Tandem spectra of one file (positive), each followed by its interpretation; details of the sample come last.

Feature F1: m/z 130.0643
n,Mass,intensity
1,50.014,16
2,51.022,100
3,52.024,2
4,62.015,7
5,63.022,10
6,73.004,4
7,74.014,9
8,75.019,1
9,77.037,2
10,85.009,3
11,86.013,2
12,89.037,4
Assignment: Tentative: Quinoline (C9H7N, [M+H]+), c1ccc2ncccc2c1, or a close isomer. Retention time: 1.4 min.
Peak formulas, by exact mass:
m/z 77.037 C6H5+ loss of C3H3N
m/z 63.022 C5H3+ loss of C4H5N
m/z 51.022 C4H3+ loss of C5H5N

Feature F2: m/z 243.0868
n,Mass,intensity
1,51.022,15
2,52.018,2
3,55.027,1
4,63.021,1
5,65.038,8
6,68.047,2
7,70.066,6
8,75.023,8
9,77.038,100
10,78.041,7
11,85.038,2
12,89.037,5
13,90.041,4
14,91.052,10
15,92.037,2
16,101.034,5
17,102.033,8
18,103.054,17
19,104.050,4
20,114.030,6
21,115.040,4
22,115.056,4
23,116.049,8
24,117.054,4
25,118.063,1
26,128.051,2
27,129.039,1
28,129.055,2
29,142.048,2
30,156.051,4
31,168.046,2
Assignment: [M+H]+ of C12H10N4O2. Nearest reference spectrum lumichrome, n1c2cc(C)c(C)cc2nc2nc(O)nc(O)c12; the fit is partial, so an isomer is as likely. Retention time: 1.4 min.
Peak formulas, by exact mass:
m/z 118.063 C8H8N+
m/z 116.049 C8H6N+
m/z 104.050 C7H6N+
m/z 103.054 C8H7+
m/z 102.033 C7H4N+
m/z 101.034 C3H5N2O2+
m/z 77.038 C6H5+
m/z 65.038 C5H5+
m/z 52.018 C3H2N+
m/z 51.022 C4H3+

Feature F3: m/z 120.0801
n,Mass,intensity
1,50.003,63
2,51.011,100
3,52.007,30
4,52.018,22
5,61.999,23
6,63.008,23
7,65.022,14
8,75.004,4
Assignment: Composition C8H10N+; not identified further. Retention time: 1.4 min.
Peak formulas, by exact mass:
m/z 52.018 C3H2N+ loss of C5H8
m/z 50.003 C3N+ loss of C5H10

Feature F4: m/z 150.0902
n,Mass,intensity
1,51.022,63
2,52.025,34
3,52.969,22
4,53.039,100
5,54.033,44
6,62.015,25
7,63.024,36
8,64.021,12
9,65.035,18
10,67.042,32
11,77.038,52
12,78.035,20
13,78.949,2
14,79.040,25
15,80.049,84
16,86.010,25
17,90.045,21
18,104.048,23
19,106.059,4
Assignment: C9H12NO+; most likely C9H11NO as [M+H]+. No structure assigned. Retention time: 1.5 min.
Chance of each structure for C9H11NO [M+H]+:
14% 5-acetyl-2,3-dihydro-1H-pyrrolizine, CC(=O)c1ccc2n1CCC2
3% Cc1ccc(C2C=CCN2)o1 (in silico)
3% 8-methyl-8,8a-dihydro-3H-indolizin-7-one, CC1C(=O)C=CN2CC=CC12
80% something else
Peak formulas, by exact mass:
m/z 104.048 C7H6N+ loss of C2H6O
m/z 80.049 C5H6N+ loss of C4H6O
m/z 77.038 C6H5+ loss of C3H7NO
m/z 63.024 C5H3+ loss of C4H9NO
m/z 54.033 C3H4N+ loss of C6H8O
m/z 53.039 C4H5+ loss of C5H7NO
m/z 51.022 C4H3+ loss of C5H9NO

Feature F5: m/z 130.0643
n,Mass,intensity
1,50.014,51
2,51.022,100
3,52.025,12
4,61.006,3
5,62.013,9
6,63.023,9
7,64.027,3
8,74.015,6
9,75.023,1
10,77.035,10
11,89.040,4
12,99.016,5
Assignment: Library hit: Quinoline; C9H7N; [M+H]+; c1ccc2ncccc2c1. Retention time: 1.5 min.
Peak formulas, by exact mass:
m/z 63.023 C5H3+ loss of C4H5N
m/z 51.022 C4H3+ loss of C5H5N

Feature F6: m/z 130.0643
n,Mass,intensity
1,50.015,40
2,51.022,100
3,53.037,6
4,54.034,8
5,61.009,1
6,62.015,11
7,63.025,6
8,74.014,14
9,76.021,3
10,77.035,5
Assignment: Quinoline, C9H7N, [M+H]+, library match (level 2). SMILES c1ccc2ncccc2c1. Retention time: 1.5 min.
Peak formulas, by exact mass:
m/z 51.022 C4H3+ loss of C5H5N

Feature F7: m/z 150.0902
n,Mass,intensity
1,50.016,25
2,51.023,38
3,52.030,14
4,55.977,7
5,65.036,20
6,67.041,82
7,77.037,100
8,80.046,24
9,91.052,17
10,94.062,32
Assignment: C9H12NO+; most likely C9H11NO as [M+H]+. No structure assigned. Retention time: 1.5 min.
Chance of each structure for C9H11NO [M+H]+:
34% 4-(Dimethylamino)benzaldehyde, CN(C)c1ccc(C=O)cc1
3% 5-acetyl-2,3-dihydro-1H-pyrrolizine, CC(=O)c1ccc2n1CCC2
63% something else
Peak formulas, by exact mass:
m/z 77.037 C6H5+ loss of C3H7NO
m/z 51.023 C4H3+ loss of C5H9NO

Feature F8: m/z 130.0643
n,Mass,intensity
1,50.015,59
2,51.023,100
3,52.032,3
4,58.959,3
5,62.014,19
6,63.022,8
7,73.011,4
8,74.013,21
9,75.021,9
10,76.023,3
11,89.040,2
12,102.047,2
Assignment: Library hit: Quinoline; C9H7N; [M+H]+; c1ccc2ncccc2c1. Retention time: 1.5 min.
Peak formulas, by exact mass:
m/z 63.022 C5H3+ loss of C4H5N
m/z 51.023 C4H3+ loss of C5H5N

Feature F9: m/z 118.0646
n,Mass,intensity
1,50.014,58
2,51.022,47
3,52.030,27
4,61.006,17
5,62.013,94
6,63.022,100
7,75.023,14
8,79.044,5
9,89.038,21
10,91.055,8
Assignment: Composition C8H8N+; not identified further. Retention time: 1.5 min.
Peak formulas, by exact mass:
m/z 91.055 C7H7+ loss of HCN
m/z 89.038 C7H5+ loss of CH3N
m/z 63.022 C5H3+ loss of C3H5N
m/z 51.022 C4H3+ loss of C4H5N

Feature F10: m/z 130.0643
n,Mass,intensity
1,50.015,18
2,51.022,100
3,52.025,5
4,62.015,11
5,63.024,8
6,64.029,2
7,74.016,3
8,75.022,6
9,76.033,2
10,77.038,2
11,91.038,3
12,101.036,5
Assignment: [M+H]+, C9H7N, c1ccc2ncccc2c1, Quinoline [level 2]. Retention time: 1.5 min.
Peak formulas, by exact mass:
m/z 77.038 C6H5+ phenyl
m/z 63.024 C5H3+ loss of C4H5N
m/z 51.022 C4H3+ loss of C5H5N

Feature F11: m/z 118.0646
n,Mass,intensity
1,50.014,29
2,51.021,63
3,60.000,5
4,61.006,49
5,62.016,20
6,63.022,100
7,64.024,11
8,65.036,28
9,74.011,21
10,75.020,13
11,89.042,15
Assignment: Composition C8H8N+; not identified further. Retention time: 1.5 min.
Peak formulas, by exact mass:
m/z 63.022 C5H3+ loss of C3H5N

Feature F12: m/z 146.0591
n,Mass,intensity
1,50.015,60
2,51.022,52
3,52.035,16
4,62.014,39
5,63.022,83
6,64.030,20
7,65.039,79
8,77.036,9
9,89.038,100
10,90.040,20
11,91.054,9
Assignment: Composition C9H8NO+; not identified further. Retention time: 1.5 min.
Peak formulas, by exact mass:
m/z 91.054 C7H7+ loss of C2HNO
m/z 89.038 C7H5+ loss of C2H3NO
m/z 65.039 C5H5+ loss of C4H3NO
m/z 63.022 C5H3+ loss of C4H5NO
m/z 51.022 C4H3+ loss of C5H5NO

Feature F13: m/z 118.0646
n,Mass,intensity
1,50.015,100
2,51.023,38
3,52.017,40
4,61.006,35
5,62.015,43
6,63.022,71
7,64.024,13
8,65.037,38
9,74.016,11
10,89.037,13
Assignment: Composition C8H8N+; not identified further. Retention time: 1.5 min.
Peak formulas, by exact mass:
m/z 89.037 C7H5+ loss of CH3N
m/z 65.037 C5H5+ loss of C3H3N
m/z 63.022 C5H3+ loss of C3H5N
m/z 52.017 C3H2N+ loss of C5H6
m/z 51.023 C4H3+ loss of C4H5N

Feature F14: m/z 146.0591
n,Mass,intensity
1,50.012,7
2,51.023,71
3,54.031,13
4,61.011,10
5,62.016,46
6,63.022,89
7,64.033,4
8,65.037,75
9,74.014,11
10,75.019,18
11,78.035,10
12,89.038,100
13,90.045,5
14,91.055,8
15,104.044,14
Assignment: Composition C9H8NO+; not identified further. Retention time: 1.5 min.
Peak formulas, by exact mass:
m/z 91.055 C7H7+ loss of C2HNO
m/z 89.038 C7H5+ loss of C2H3NO
m/z 65.037 C5H5+ loss of C4H3NO
m/z 63.022 C5H3+ loss of C4H5NO
m/z 51.023 C4H3+ loss of C5H5NO

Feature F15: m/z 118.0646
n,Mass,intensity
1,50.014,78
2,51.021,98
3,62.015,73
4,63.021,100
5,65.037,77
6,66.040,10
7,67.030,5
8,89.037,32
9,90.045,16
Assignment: Composition C8H8N+; not identified further. Likely class: Indoles and derivatives. Retention time: 1.5 min.
Peak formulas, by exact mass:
m/z 89.037 C7H5+ loss of CH3N
m/z 65.037 C5H5+ loss of C3H3N
m/z 63.021 C5H3+ loss of C3H5N
m/z 51.021 C4H3+ loss of C4H5N

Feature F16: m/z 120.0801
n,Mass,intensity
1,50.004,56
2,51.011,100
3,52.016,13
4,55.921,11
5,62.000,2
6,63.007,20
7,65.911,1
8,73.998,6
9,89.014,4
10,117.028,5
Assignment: Composition C8H10N+; not identified further. Retention time: 1.5 min.
Peak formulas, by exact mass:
m/z 50.004 C3N+ loss of C5H10

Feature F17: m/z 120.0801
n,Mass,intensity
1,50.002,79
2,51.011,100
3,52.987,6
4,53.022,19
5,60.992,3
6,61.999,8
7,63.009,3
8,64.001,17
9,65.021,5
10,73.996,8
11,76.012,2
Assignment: Composition C8H10N+; not identified further. Retention time: 1.5 min.
Peak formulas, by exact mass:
m/z 50.002 C3N+ loss of C5H10

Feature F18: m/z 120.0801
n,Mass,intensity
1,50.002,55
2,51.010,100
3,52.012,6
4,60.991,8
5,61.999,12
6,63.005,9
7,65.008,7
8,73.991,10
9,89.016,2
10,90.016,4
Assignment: Composition C8H10N+; not identified further. Retention time: 1.5 min.
Peak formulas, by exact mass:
m/z 50.002 C3N+ loss of C5H10

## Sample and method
Organism: Antarctic bacteria
Instrument: Agilent QTOF
Run details: medium: YES; treatment: lipopolysaccharide (LPS)
Title: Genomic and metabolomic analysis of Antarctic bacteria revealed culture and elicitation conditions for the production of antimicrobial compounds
